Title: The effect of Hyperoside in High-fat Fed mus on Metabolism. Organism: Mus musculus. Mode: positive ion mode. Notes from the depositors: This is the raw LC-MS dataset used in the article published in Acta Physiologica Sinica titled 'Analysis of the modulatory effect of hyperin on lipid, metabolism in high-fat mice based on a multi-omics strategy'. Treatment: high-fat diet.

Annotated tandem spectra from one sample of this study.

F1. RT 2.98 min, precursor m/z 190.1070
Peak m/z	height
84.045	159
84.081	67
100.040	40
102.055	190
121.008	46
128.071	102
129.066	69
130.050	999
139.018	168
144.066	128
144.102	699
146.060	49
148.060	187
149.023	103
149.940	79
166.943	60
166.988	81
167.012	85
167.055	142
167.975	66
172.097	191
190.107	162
Composition C8H16NO4+; not identified further. Class: Carboxylic acids and derivatives. (p = 1.00).
Peak assignments: 84.045 C4H6NO+ (loss of C4H10O3); 84.081 C5H10N+ (loss of C3H6O4); 102.055 C4H8NO2+ (loss of C4H8O2); 128.071 C6H10NO2+ (loss of C2H6O2); 130.050 C5H8NO3+ (loss of C3H8O); 144.066 C6H10NO3+ (loss of C2H6O); 144.102 C7H14NO2+ (loss of CH2O2); 148.060 C5H10NO4+ (loss of C3H6); 172.097 C8H14NO3+ (loss of H2O); 190.107 C8H16NO4+ (precursor)

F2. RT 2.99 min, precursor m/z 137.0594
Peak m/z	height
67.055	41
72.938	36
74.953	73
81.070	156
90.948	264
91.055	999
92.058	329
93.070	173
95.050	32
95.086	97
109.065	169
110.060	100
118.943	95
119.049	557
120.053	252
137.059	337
C8H9O2+; most likely C8H8O2 as [M+H]+. No structure assigned. (p = 0.72).
Ranked candidates for C8H8O2 [M+H]+: Phenylacetic acid, O=C(O)Cc1ccccc1 0.15; 7,7a-dihydro-4H-1-benzofuran-2-one, O=C1C=C2CC=CCC2O1 0.06; 4-ethylcyclohexa-3,5-diene-1,2-dione, CCC1=CC(=O)C(=O)C=C1 0.05; other 0.74
Peak assignments: 67.055 C5H7+ (loss of C3H2O2); 81.070 C6H9+ (loss of C2O2); 91.055 C7H7+ (loss of CH2O2); 93.070 C7H9+ (loss of CO2); 109.065 C7H9O+ (loss of CO); 119.049 C8H7O+ (loss of H2O); 137.059 C8H9O2+ (precursor)

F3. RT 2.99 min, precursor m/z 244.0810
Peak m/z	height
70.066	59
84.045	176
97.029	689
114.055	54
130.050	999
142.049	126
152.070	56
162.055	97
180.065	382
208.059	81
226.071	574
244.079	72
C10H14NO6+; most likely C10H13NO6 as [M+H]+. No structure assigned. Class: Carboxylic acids and derivatives. (p = 0.97).
Peak assignments: 70.066 C4H8N+ (loss of C6H6O6); 84.045 C4H6NO+ (loss of C6H8O5); 97.029 C5H5O2+ (loss of C5H9NO4); 114.055 C5H8NO2+ (loss of C5H6O4); 130.050 C5H8NO3+ (loss of C5H6O3); 142.049 C6H8NO3+ (loss of C4H6O3); 152.070 C8H10NO2+ (loss of C2H4O4); 162.055 C9H8NO2+ (loss of CH6O4); 180.065 C9H10NO3+ (loss of CH2O2 + H2O); 226.071 C10H12NO5+ (loss of H2O); 244.079 C10H14NO6+ (precursor)

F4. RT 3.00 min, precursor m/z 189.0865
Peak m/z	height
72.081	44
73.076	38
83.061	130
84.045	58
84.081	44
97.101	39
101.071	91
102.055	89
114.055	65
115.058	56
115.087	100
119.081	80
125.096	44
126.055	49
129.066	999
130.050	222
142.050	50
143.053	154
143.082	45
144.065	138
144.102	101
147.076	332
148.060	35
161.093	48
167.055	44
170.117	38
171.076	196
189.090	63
C7H13N2O4+; most likely C7H12N2O4 as [M+H]+. No structure assigned. Class: Carboxylic acids and derivatives. (p = 0.85).
Ranked candidates for C7H12N2O4 [M+H]+: CC(=O)NC(CCNC=O)C(=O)O (in silico) 0.14; other 0.86
Peak assignments: 72.081 C4H10N+ (loss of C3H3NO4); 83.061 C4H7N2+ (loss of C3H6O4); 84.045 C4H6NO+ (loss of C3H7NO3); 84.081 C5H10N+ (loss of C2H3NO4); 101.071 C4H9N2O+ (loss of C3H4O3); 102.055 C4H8NO2+ (loss of C3H5NO2); 114.055 C5H8NO2+ (loss of C2H5NO2); 115.087 C5H11N2O+ (loss of C2H2O3); 119.081 C4H11N2O2+ (loss of C3H2O2); 126.055 C6H8NO2+ (loss of CH5NO2); 129.066 C5H9N2O2+ (loss of C2H4O2); 130.050 C5H8NO3+ (loss of C2H5NO); 142.050 C6H8NO3+ (loss of CH5NO); 143.082 C6H11N2O2+ (loss of CH2O2); 144.065 C6H10NO3+ (loss of CH3NO); 147.076 C5H11N2O3+ (loss of C2H2O); 171.076 C7H11N2O3+ (loss of H2O)

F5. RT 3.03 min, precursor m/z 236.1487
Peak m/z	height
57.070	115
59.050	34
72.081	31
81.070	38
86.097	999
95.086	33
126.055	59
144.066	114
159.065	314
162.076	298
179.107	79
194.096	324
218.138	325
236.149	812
C10H22NO5+; most likely C10H21NO5 as [M+H]+. No structure assigned. (p = 0.92).
Ranked candidates for C10H21NO5 [M+H]+: CCC(C)NC(C=O)C(O)C(O)C(O)CO (in silico) 0.12; CC(C)(C)NC(C=O)C(O)C(O)C(O)CO (in silico) 0.04; CCC(C)NCC1OC(O)(CO)C(O)C1O 0.04; other 0.80
Peak assignments: 57.070 C4H9+ (loss of C6H13NO5); 86.097 C5H12N+ (loss of C5H10O5); 126.055 C6H8NO2+ (loss of C4H14O3); 159.065 C7H11O4+ (loss of C3H11NO); 162.076 C6H12NO4+ (loss of C4H10O); 218.138 C10H20NO4+ (loss of H2O); 236.149 C10H22NO5+ (precursor)

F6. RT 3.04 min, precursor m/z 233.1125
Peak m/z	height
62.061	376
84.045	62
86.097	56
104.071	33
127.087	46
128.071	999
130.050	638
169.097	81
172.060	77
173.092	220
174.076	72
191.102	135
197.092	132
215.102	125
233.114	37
C9H17N2O5+; most likely C9H16N2O5 as [M+H]+. No structure assigned. Class: Carboxylic acids and derivatives. (p = 0.97).
Ranked candidates for C9H16N2O5 [M+H]+: 2-acetamido-5-(2-hydroxyethylamino)-5-oxopentanoic acid, CC(=O)NC(CCC(=O)NCCO)C(=O)O (in silico) 0.19; other 0.81
Peak assignments: 62.061 C2H8NO+ (loss of C7H9NO4); 84.045 C4H6NO+ (loss of C5H11NO4); 86.097 C5H12N+ (loss of C4H5NO5); 127.087 C6H11N2O+ (loss of C3H6O4); 128.071 C6H10NO2+ (loss of C3H7NO3); 130.050 C5H8NO3+ (loss of C4H9NO2); 169.097 C8H13N2O2+ (loss of CH2O2 + H2O); 172.060 C7H10NO4+ (loss of C2H7NO); 173.092 C7H13N2O3+ (loss of C2H4O2); 174.076 C7H12NO4+ (loss of C2H5NO); 191.102 C7H15N2O4+ (loss of C2H2O); 197.092 C9H13N2O3+ (loss of 2 H2O); 215.102 C9H15N2O4+ (loss of H2O); 233.114 C9H17N2O5+ (precursor)

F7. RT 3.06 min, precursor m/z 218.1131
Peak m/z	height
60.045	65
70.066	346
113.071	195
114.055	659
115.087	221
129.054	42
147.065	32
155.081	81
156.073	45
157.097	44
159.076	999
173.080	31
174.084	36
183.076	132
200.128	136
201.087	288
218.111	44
Acetylcitrulline, C8H15N3O4, [M+H]+, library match (level 2). SMILES C(=O)(O)C(CCCNC(N)=O)NC(C)=O. Belongs to Carboxylic acids and derivatives.
Peak assignments: 60.045 C2H6NO+ (loss of C6H10N2O3); 70.066 C4H8N+ (loss of C4H8N2O4); 113.071 C5H9N2O+ (loss of C3H7NO3); 114.055 C5H8NO2+ (loss of C3H8N2O2); 115.087 C5H11N2O+ (loss of C3H5NO3); 155.081 C7H11N2O2+ (loss of CH5NO2); 157.097 C7H13N2O2+ (loss of CH3NO2); 159.076 C6H11N2O3+ (loss of C2H5NO); 183.076 C8H11N2O3+ (loss of H2O + NH3); 201.087 C8H13N2O4+ (loss of NH3); 218.111 C8H16N3O4+ (precursor)

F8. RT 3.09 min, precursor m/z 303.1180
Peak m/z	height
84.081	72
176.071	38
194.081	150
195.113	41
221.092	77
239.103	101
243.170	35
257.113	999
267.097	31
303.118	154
C12H19N2O7+; most likely C12H18N2O7 as [M+H]+. No structure assigned. Class: Carboxylic acids and derivatives. (p = 0.86).
Ranked candidates for C12H18N2O7 [M+H]+: NC(CCCCN1C(=O)CC(O)(CC(=O)O)C1=O)C(=O)O 0.07; 6-amino-4-(2-amino-2-carboxyethyl)-5-oxonon-3-enedioic acid, NC(CC(=CCC(=O)O)C(=O)C(N)CCC(=O)O)C(=O)O 0.04; NC(CCCCNC(=O)CC(=CC(=O)O)C(=O)O)C(=O)O (in silico) 0.04; NC(CCCCNC(=O)C(=CC(=O)O)CC(=O)O)C(=O)O (in silico) 0.03; other 0.82
Peak assignments: 84.081 C5H10N+; 194.081 C10H12NO3+ (loss of C2H7NO4); 195.113 C10H15N2O2+ (loss of C2H4O5); 221.092 C11H13N2O3+ (loss of CH6O4); 239.103 C11H15N2O4+ (loss of CH2O2 + H2O); 257.113 C11H17N2O5+ (loss of CH2O2); 303.118 C12H19N2O7+ (precursor)

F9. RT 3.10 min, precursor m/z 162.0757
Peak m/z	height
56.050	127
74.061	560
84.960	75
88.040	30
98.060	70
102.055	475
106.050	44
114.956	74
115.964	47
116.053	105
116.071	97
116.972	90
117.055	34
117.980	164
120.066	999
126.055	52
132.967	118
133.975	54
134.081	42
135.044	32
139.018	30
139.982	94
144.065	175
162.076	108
C6H12NO4+; most likely C6H11NO4 as [M+H]+. No structure assigned. Class: Carboxylic acids and derivatives. (p = 0.95).
Peak assignments: 56.050 C3H6N+ (loss of C3H6O4); 74.061 C3H8NO+ (loss of C3H4O3); 98.060 C5H8NO+ (loss of CH2O2 + H2O); 102.055 C4H8NO2+ (loss of C2H4O2); 106.050 C3H8NO3+ (loss of C3H4O); 116.071 C5H10NO2+ (loss of CH2O2); 120.066 C4H10NO3+ (loss of C2H2O); 126.055 C6H8NO2+ (loss of 2 H2O); 134.081 C5H12NO3+ (loss of CO); 144.065 C6H10NO3+ (loss of H2O); 162.076 C6H12NO4+ (precursor)

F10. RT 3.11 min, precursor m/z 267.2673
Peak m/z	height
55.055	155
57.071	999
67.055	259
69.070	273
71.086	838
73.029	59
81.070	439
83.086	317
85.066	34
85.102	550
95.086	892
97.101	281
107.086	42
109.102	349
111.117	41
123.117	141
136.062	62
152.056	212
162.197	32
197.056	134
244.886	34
Composition C18H35O+; not identified further. Class: Fatty Acyls. (p = 1.00).
Peak assignments: 55.055 C4H7+; 57.071 C4H9+; 67.055 C5H7+; 69.070 C5H9+ (loss of C13H26O); 71.086 C5H11+ (loss of C13H24O); 81.070 C6H9+ (loss of C12H26O); 83.086 C6H11+ (loss of C12H24O); 85.102 C6H13+ (loss of C12H22O); 95.086 C7H11+ (loss of C11H24O); 97.101 C7H13+ (loss of C11H22O); 107.086 C8H11+ (loss of C10H24O); 109.102 C8H13+ (loss of C10H22O); 111.117 C8H15+ (loss of C10H20O); 123.117 C9H15+ (loss of C9H20O)

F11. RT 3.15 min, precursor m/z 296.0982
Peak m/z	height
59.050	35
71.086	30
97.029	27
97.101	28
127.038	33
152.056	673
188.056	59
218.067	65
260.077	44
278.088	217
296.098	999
C11H14N5O5+; most likely C11H13N5O5 as [M+H]+. No structure assigned. (p = 0.84).
Peak assignments: 59.050 C3H7O+; 71.086 C5H11+; 97.029 C5H5O2+ (loss of C6H9N5O3); 127.038 C6H7O3+ (loss of C5H7N5O2); 152.056 C5H6N5O+ (loss of C6H8O4); 188.056 C8H6N5O+ (loss of C3H8O4); 218.067 C9H8N5O2+ (loss of C2H6O3); 260.077 C11H10N5O3+ (loss of 2 H2O); 278.088 C11H12N5O4+ (loss of H2O); 296.098 C11H14N5O5+ (precursor)

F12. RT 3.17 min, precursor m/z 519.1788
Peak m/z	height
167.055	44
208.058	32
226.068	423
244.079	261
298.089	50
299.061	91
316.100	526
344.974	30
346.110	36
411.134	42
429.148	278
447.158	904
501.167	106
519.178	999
(NAG)(NAM)-None, CC(=O)NC1C(OC2C(CO)OC(O)C(NC(C)=O)C2OC(C)C(=O)O)OC(CO)C(O)C1O or a close isomer (C19H32N2O13, [M+Na]+). Class: Organooxygen compounds. (p = 0.91).
Ranked candidates for C19H32N2O13 [M+Na]+: (NAG)(NAM)-None, CC(=O)NC1C(OC2C(CO)OC(O)C(NC(C)=O)C2OC(C)C(=O)O)OC(CO)C(O)C1O 0.37; CC(=O)NC(C=O)C(OC(C)C(=O)O)C(OC1OC(CO)C(O)C(O)C1NC(C)=O)C(O)CO 0.10; beta-MurNAc-(1->4)-GlcpNAc, CC(=O)NC1C(O)OC(CO)C(OC2OC(CO)C(O)C(OC(C)C(=O)O)C2NC(C)=O)C1O 0.03; other 0.50
Peak assignments: 167.055 C5H11O6+; 226.068 C8H13NNaO5+; 244.079 C8H15NNaO6+; 298.089 C11H17NNaO7+; 299.061 C9H15O11+; 316.100 C11H19NNaO8+; 429.148 C16H26N2NaO10+ (loss of C3H6O3); 447.158 C16H28N2NaO11+ (loss of C3H4O2); 519.178 C19H32N2NaO13+ (precursor)

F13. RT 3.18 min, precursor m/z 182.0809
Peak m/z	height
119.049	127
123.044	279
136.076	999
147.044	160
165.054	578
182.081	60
Neutral formula C9H11NO3 ([M+H]+); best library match Tyrosine, SMILES NC(Cc1ccc(O)cc1)C(=O)O. A positional isomer or stereoisomer could give the same spectrum. (Carboxylic acids and derivatives).
Peak assignments: 119.049 C8H7O+ (loss of CH5NO2); 123.044 C7H7O2+ (loss of C2H5NO); 136.076 C8H10NO+ (loss of CH2O2); 147.044 C9H7O2+ (loss of H2O + NH3); 165.054 C9H9O3+ (loss of NH3); 182.081 C9H12NO3+ (precursor)

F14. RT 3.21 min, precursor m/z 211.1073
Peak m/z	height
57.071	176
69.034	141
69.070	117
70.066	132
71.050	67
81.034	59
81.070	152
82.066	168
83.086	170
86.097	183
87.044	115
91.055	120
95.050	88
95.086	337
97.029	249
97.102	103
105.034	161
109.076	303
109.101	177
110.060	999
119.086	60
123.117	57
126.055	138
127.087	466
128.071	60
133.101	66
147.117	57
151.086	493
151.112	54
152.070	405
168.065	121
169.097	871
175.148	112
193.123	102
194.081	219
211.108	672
Composition C10H15N2O3+; not identified further. (p = 0.95).
Peak assignments: 57.071 C4H9+ (loss of C6H6N2O3); 69.034 C4H5O+ (loss of C6H10N2O2); 69.070 C5H9+ (loss of C5H6N2O3); 70.066 C4H8N+ (loss of C6H7NO3); 71.050 C4H7O+ (loss of C6H8N2O2); 81.034 C5H5O+ (loss of C5H10N2O2); 81.070 C6H9+ (loss of C4H6N2O3); 82.066 C5H8N+ (loss of C5H7NO3); 83.086 C6H11+ (loss of C4H4N2O3); 86.097 C5H12N+ (loss of C5H3NO3); 87.044 C4H7O2+ (loss of C6H8N2O); 91.055 C7H7+ (loss of C3H8N2O3); 95.050 C6H7O+ (loss of C4H8N2O2); 95.086 C7H11+ (loss of C3H4N2O3); 97.029 C5H5O2+ (loss of C5H10N2O); 97.102 C7H13+ (loss of C3H2N2O3); 105.034 C7H5O+ (loss of C3H10N2O2); 109.076 C6H9N2+ (loss of C4H6O3); 109.101 C8H13+ (loss of C2H2N2O3); 110.060 C6H8NO+ (loss of C4H7NO2); 119.086 C9H11+ (loss of CH4N2O3); 123.117 C9H15+ (loss of CN2O3); 126.055 C6H8NO2+ (loss of C4H7NO); 127.087 C6H11N2O+ (loss of C4H4O2); 128.071 C6H10NO2+ (loss of C4H5NO); 151.086 C8H11N2O+ (loss of C2H4O2); 152.070 C8H10NO2+ (loss of C2H5NO); 168.065 C8H10NO3+ (loss of C2H5N); 169.097 C8H13N2O2+ (loss of C2H2O); 194.081 C10H12NO3+ (loss of NH3); 211.108 C10H15N2O3+ (precursor)

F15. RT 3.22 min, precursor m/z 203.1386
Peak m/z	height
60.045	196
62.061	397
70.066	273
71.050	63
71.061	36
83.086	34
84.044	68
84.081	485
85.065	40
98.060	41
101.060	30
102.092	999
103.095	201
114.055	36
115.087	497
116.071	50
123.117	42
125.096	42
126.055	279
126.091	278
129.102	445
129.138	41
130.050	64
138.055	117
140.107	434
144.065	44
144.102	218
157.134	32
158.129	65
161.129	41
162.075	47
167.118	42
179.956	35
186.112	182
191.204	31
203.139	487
C9H19N2O3+; most likely C9H18N2O3 as [M+H]+. No structure assigned. Class: Carboxylic acids and derivatives. (p = 0.83).
Peak assignments: 60.045 C2H6NO+ (loss of C7H13NO2); 62.061 C2H8NO+ (loss of C7H11NO2); 70.066 C4H8N+ (loss of C5H11NO3); 71.050 C4H7O+ (loss of C5H12N2O2); 84.044 C4H6NO+ (loss of C5H13NO2); 84.081 C5H10N+ (loss of C4H9NO3); 85.065 C5H9O+ (loss of C4H10N2O2); 98.060 C5H8NO+ (loss of C4H11NO2); 102.092 C5H12NO+ (loss of C4H7NO2); 115.087 C5H11N2O+ (loss of C4H8O2); 116.071 C5H10NO2+ (loss of C4H9NO); 125.096 C8H13O+ (loss of CH6N2O2); 126.055 C6H8NO2+ (loss of C3H11NO); 126.091 C7H12NO+ (loss of C2H7NO2); 129.102 C6H13N2O+ (loss of C3H6O2); 129.138 C7H17N2+ (loss of C2H2O3); 130.050 C5H8NO3+ (loss of C4H11N); 140.107 C8H14NO+ (loss of CH5NO2); 144.065 C6H10NO3+ (loss of C3H9N); 144.102 C7H14NO2+ (loss of C2H5NO); 161.129 C7H17N2O2+ (loss of C2H2O); 167.118 C9H15N2O+ (loss of 2 H2O); 186.112 C9H16NO3+ (loss of NH3); 203.139 C9H19N2O3+ (precursor)

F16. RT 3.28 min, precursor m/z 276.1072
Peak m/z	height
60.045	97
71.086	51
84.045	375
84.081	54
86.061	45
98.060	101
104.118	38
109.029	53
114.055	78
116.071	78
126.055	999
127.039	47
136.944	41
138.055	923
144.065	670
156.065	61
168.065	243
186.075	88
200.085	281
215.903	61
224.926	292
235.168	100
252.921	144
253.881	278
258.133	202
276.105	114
Composition C11H18NO7+; not identified further. Class: Organooxygen compounds. (p = 1.00).
Peak assignments: 60.045 C2H6NO+; 71.086 C5H11+; 84.045 C4H6NO+ (loss of C7H12O6); 84.081 C5H10N+ (loss of C6H8O7); 86.061 C4H8NO+ (loss of C7H10O6); 98.060 C5H8NO+ (loss of C6H10O6); 109.029 C6H5O2+ (loss of C5H13NO5); 114.055 C5H8NO2+ (loss of C6H10O5); 116.071 C5H10NO2+ (loss of C6H8O5); 126.055 C6H8NO2+ (loss of C5H10O5); 127.039 C6H7O3+ (loss of C5H11NO4); 138.055 C7H8NO2+ (loss of C4H10O5); 144.065 C6H10NO3+ (loss of C5H8O4); 156.065 C7H10NO3+ (loss of C4H8O4); 168.065 C8H10NO3+ (loss of C3H8O4); 186.075 C8H12NO4+ (loss of C3H6O3); 276.105 C11H18NO7+ (precursor)

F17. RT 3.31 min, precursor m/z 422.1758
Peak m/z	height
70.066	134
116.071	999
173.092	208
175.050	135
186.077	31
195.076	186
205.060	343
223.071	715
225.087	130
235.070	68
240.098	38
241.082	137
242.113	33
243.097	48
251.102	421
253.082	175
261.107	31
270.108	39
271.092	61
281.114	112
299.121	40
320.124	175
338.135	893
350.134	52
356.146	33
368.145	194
C16H28N3O10+; most likely C16H27N3O10 as [M+H]+. No structure assigned. (p = 0.96).
Ranked candidates for C16H27N3O10 [M+H]+: O=C(NCC(=O)N1CCCC1C(=O)O)C(CO)NCC(=O)C(O)C(O)C(O)CO (in silico) 0.12; other 0.88
Peak assignments: 70.066 C4H8N+; 116.071 C5H10NO2+; 173.092 C7H13N2O3+; 175.050 C9H7N2O2+; 195.076 C9H11N2O3+; 205.060 C10H9N2O3+; 223.071 C10H11N2O4+ (loss of C6H17NO6); 225.087 C10H13N2O4+ (loss of C6H15NO6); 241.082 C10H13N2O5+ (loss of C6H15NO5); 243.097 C10H15N2O5+ (loss of C6H13NO5); 271.092 C11H15N2O6+ (loss of C5H13NO4); 281.114 C13H17N2O5+ (loss of C3H11NO5); 320.124 C15H18N3O5+ (loss of CH10O5); 338.135 C15H20N3O6+ (loss of CH8O4); 350.134 C16H20N3O6+ (loss of H8O4); 368.145 C16H22N3O7+ (loss of 3 H2O)

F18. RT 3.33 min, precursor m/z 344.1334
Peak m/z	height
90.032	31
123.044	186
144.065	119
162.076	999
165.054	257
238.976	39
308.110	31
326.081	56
C15H22NO8+; most likely C15H21NO8 as [M+H]+. No structure assigned. (p = 0.95).
Peak assignments: 123.044 C7H7O2+; 144.065 C6H10NO3+; 162.076 C6H12NO4+ (loss of C9H10O4); 165.054 C9H9O3+ (loss of C6H13NO5)
